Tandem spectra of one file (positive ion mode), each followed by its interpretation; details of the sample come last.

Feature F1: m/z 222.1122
- over 70%: 222.112 [C12H16NO3+ (precursor)]
- 10 to 30%: 204.138 / 204.102 [C12H14NO2+]
- up to 10%: 205.060 / 204.065 / 194.118 [C11H16NO2+] / 194.081 [C10H12NO3+] / 189.077 / 186.127 / 186.091 [C12H12NO+] / 178.122 [C11H16NO+] / 178.086 [C10H12NO2+] / 177.066 / 176.107 [C11H14NO+] / 176.069 / 162.091 [C10H12NO+] / 162.055 [C9H8NO2+] / 160.112 [C11H14N+] / 158.096 [C11H12N+] / 158.059 / 152.057 / 145.089 / 138.054 [C7H8NO2+] / 136.076 / 134.097 / 134.060 [C8H8NO+] / 131.163 / 120.080 / 109.122 / 84.959
Interpretation: The ion is C12H16NO3+. (p = 0.98). It comes off at 32 s.

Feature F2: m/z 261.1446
- over 70%: 86.097 [C5H12N+]
- 30 to 70%: 132.102 [C6H14NO2+] / 84.045 [C4H6NO+]
- 10 to 30%: 261.144 [C11H21N2O5+ (precursor)] / 244.118 [C11H18NO5+] / 198.112 [C10H16NO3+] / 130.050 [C5H8NO3+]
- up to 10%: 169.086 [C9H13O3+] / 152.107 [C9H14NO+] / 142.050 [C6H8NO3+]
Interpretation: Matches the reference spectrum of gamma-Glutamylleucine. Formula C11H20N2O5, ion [M+H]+, structure OC(CCC(N)C(=O)O)=NC(CC(C)C)C(=O)O. Stereochemistry is not determined. (Carboxylic acids and derivatives). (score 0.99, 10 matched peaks). It comes off at 68 s.

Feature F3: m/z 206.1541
- over 70%: 206.154 [C13H20NO+ (precursor)]
- 10 to 30%: 188.143 [C13H18N+]
- up to 10%: 188.108 / 178.123 / 162.103 / 160.113 / 160.087 / 149.116 / 148.112 [C10H14N+] / 147.091 / 146.096 / 132.081 [C9H10N+] / 116.053
Interpretation: Ion C13H20NO+, likely [M+H]+ of C13H19NO; structure open. (p = 0.92). It comes off at 92 s.

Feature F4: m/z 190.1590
- over 70%: 190.159 [C13H20N+ (precursor)]
- up to 10%: 172.111 / 160.113 [C11H14N+] / 148.977 / 147.104 [C10H13N+•] / 146.096 [C10H12N+] / 113.060 / 112.076
Interpretation: The ion is C13H20N+. (p = 0.98). It comes off at 97 s.

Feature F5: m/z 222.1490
- over 70%: 222.149 [C13H20NO2+ (precursor)]
- 30 to 70%: 204.138 [C13H18NO+]
- 10 to 30%: 176.144 [C12H18N+]
- up to 10%: 204.101 / 178.123 / 176.107 [C11H14NO+] / 166.086 / 163.075 / 162.128 [C11H16N+] / 162.055 / 148.075 / 138.091 / 119.049 [C8H7O+]
Interpretation: The ion is C13H20NO2+. (p = 0.99). It comes off at 115 s.

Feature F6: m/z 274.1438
- over 70%: 274.144 [C16H20NO3+ (precursor)]
- 30 to 70%: 256.133 [C16H18NO2+] / 202.086 [C12H12NO2+]
- up to 10%: 257.101 / 256.171 / 256.108 / 239.128 / 239.092 / 232.928 / 228.102 / 224.106 [C15H14NO+] / 221.118 / 216.102 / 211.097 / 193.087 / 172.075 [C11H10NO+] / 165.091 [C10H13O2+] / 144.081 [C10H10N+]
Interpretation: Ion C16H20NO3+, likely [M+H]+ of C16H19NO3; structure open. Class: Quinolines and derivatives. (p = 0.80). It comes off at 125 s.
Ranked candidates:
- Edulinine, COc1c(CC(O)C(C)(C)O)c(=O)n(C)c2ccccc12 as [M+H-H2O]+, p=0.08
- Orijanone, COc1c(CC(=O)C(C)C)c(=O)n(C)c2ccccc12 as [M+H]+, p=0.07
- COc1c2c(nc3c(C)cccc13)OC(C(C)(C)O)C2 as [M+H]+ (in silico), p=0.04
- COc1c(CC2OC2(C)C)c(=O)n(C)c2ccccc12 as [M+H]+, p=0.04
- not listed, p=0.77

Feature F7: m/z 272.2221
- over 70%: 272.222 [C15H30NO3+ (precursor)]
- 10 to 30%: 143.107 [C8H15O2+]
- up to 10%: 255.122 / 254.211 [C15H28NO2+] / 254.156 / 254.115 / 254.081 / 237.112 / 236.202 [C15H26NO+] / 219.103 / 211.168 [C13H23O2+] / 209.117 / 193.159 [C13H21O+] / 192.911 / 191.106 / 175.148 [C13H19+] / 173.096 / 163.111 / 163.076 / 149.096 [C10H13O+] / 147.116 [C11H15+] / 145.101 [C11H13+] / 133.101 [C10H13+] / 127.111 [C8H15O+] / 125.096 [C8H13O+] / 121.101 / 119.085 [C9H11+] / 109.101 [C8H13+] / 107.085 [C8H11+] / 102.100 / 93.070 / 91.054 / 84.960
Interpretation: Ion C15H30NO3+, likely [M+H]+ of C15H29NO3; structure open. (p = 0.75). It comes off at 136 s.

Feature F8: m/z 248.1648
- over 70%: 248.165 [C15H22NO2+ (precursor)]
- 10 to 30%: 230.154 [C15H20NO+] / 202.159 [C14H20N+]
- up to 10%: 230.118 / 230.081 / 212.106 / 202.125 / 202.086 / 174.128 / 174.091 / 160.112 [C11H14N+] / 158.096 / 157.101 / 149.108 / 146.096 [C10H12N+]
Interpretation: Ion C15H22NO2+, likely [M+H]+ of C15H21NO2; structure open. (p = 0.84). It comes off at 142 s.

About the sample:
Listed for the study as a whole: Pseudomonas, Bacillus, Melon
Instrument: Q Exactive
Study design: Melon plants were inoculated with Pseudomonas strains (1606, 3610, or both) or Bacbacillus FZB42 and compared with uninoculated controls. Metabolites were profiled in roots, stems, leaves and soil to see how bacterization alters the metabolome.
This injection: material: soil; treatment: uninoculated control
Project: bacterized plants
Repository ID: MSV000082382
